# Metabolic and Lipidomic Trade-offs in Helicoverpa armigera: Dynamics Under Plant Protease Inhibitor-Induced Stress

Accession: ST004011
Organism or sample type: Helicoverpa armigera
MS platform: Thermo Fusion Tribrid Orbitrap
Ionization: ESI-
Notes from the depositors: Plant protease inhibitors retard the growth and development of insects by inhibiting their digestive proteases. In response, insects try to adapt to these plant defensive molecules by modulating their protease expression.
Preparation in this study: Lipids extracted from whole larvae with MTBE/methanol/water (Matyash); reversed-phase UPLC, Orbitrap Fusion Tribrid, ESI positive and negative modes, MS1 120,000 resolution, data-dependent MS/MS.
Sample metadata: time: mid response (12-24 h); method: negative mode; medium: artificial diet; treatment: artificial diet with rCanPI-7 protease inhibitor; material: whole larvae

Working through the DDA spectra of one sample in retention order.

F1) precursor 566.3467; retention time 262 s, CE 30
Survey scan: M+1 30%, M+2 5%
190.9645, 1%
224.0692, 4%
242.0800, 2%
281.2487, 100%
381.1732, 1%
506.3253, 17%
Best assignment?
lysophosphatidylcholine; LPC 18:1; C26H52NO7P; [M+HCOO]-.
Annotated peaks: 281.2487 C18H33O2-; 506.3253 C25H49NO7P- loss of C2H4O2

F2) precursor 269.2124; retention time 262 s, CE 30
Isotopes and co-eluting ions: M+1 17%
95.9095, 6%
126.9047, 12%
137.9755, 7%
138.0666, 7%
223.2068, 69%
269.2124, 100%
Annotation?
The ion is C16H29O3-.
Annotated peaks: 223.2068 C15H27O- loss of CH2O2; 269.2124 precursor

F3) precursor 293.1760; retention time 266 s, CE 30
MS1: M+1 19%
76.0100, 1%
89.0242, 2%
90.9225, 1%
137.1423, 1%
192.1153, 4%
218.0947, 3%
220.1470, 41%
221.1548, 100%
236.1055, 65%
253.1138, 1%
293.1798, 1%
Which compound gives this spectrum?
Formula only (level 4): ion C17H25O4-; adduct uncertain.
Annotated peaks: 220.1470 C14H20O2-•; 221.1548 C14H21O2- loss of C3H4O2; 236.1055 C13H16O4-•

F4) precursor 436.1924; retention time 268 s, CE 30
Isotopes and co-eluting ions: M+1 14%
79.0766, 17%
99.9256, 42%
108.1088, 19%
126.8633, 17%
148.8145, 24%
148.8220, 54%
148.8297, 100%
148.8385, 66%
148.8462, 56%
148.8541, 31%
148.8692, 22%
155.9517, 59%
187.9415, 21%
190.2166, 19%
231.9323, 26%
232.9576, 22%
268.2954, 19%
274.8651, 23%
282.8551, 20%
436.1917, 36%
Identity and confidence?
Unassigned.

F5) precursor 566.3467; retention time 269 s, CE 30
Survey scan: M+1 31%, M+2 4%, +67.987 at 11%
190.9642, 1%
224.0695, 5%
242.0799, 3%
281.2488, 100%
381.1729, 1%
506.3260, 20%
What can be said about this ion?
Fragments are those of a lysophosphatidylcholine. Mass fits LPC 18:1, C26H52NO7P, as [M+HCOO]-. The chain is known only by its carbons and double bonds.
Annotated peaks: 224.0695 C7H15NO5P-; 281.2488 C18H33O2-; 506.3260 C25H49NO7P- loss of C2H4O2
